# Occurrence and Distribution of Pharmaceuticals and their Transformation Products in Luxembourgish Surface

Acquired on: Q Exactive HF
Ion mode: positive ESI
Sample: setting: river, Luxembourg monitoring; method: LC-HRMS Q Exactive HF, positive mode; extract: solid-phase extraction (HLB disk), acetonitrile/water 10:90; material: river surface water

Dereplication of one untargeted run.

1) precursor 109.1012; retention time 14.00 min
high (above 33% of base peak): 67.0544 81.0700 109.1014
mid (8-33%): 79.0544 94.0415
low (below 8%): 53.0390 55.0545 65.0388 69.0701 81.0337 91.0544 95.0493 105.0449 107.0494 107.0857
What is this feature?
The ion is C8H13+.
Fragment ions: 109.1014: precursor | 81.0700: C6H9+ loss of C2H4 | 79.0544: C6H7+ loss of C2H6 | 67.0544: C5H7+ loss of C3H6 | 55.0545: C4H7+ loss of C4H6

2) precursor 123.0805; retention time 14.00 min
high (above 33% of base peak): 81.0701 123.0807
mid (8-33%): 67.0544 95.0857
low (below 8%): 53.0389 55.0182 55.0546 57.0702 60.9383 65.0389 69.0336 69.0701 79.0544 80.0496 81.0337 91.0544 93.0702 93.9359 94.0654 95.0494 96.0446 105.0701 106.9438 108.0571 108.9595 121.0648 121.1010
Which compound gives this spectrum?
The ion is C8H11O+. Class: Phenols.
Fragment ions: 123.0807: precursor | 108.0571: C7H8O+• | 105.0701: C8H9+ loss of H2O | 95.0857: C7H11+ loss of CO | 95.0494: C6H7O+ loss of C2H4 | 93.0702: C7H9+ loss of CH2O | 81.0701: C6H9+ loss of C2H2O | 79.0544: C6H7+ loss of C2H4O | 67.0544: C5H7+ loss of C3H4O | 57.0702: C4H9+ loss of C4H2O | 55.0546: C4H7+ loss of C4H4O

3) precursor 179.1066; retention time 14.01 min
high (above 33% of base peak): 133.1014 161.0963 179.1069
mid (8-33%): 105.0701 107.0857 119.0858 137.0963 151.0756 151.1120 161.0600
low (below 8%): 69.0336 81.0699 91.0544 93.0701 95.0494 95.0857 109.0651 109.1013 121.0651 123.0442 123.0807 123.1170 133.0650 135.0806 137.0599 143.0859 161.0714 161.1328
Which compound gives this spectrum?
The ion is C11H15O2+.
Fragment ions: 179.1069: precursor | 161.0963: C11H13O+ loss of H2O | 151.1120: C10H15O+ loss of CO | 151.0756: C9H11O2+ loss of C2H4 | 143.0859: C11H11+ loss of 2 H2O | 137.0963: C9H13O+ loss of C2H2O | 137.0599: C8H9O2+ loss of C3H6 | 135.0806: C9H11O+ loss of C2H4O | 133.1014: C10H13+ loss of CH2O2 | 133.0650: C9H9O+ loss of C2H6O | 123.1170: C9H15+ loss of C2O2 | 123.0807: C8H11O+ loss of C3H4O | 123.0442: C7H7O2+ loss of C4H8 | 121.0651: C8H9O+ loss of C3H6O | 119.0858: C9H11+ loss of C2H4O2 | 109.1013: C8H13+ loss of C3H2O2 | 109.0651: C7H9O+ loss of C4H6O | 107.0857: C8H11+ loss of C3H4O2 | 105.0701: C8H9+ loss of C3H6O2 | 95.0857: C7H11+ loss of C4H4O2 | 95.0494: C6H7O+ loss of C5H8O | 93.0701: C7H9+ loss of C4H6O2 | 91.0544: C7H7+ loss of C4H8O2 | 81.0699: C6H9+ loss of C5H6O2 | 69.0336: C4H5O+ loss of C7H10O

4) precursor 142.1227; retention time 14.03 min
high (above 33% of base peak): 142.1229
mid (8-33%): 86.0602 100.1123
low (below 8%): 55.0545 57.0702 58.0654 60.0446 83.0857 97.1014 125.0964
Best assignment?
The ion is C8H16NO+.
Fragment ions: 142.1229: precursor | 125.0964: C8H13O+ loss of NH3 | 100.1123: C6H14N+ loss of C2H2O | 97.1014: C7H13+ loss of CH3NO | 86.0602: C4H8NO+ loss of C4H8 | 83.0857: C6H11+ loss of C2H5NO | 60.0446: C2H6NO+ loss of C6H10 | 58.0654: C3H8N+ loss of C5H8O | 57.0702: C4H9+ loss of C4H7NO | 55.0545: C4H7+ loss of C4H9NO

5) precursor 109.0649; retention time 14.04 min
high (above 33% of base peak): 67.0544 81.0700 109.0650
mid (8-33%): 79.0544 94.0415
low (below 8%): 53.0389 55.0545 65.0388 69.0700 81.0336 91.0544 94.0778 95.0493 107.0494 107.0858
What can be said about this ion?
The ion is C7H9O+.
Fragment ions: 109.0650: precursor | 94.0415: C6H6O+• | 91.0544: C7H7+ loss of H2O | 81.0700: C6H9+ loss of CO | 79.0544: C6H7+ loss of CH2O | 67.0544: C5H7+ loss of C2H2O | 55.0545: C4H7+ loss of C3H2O
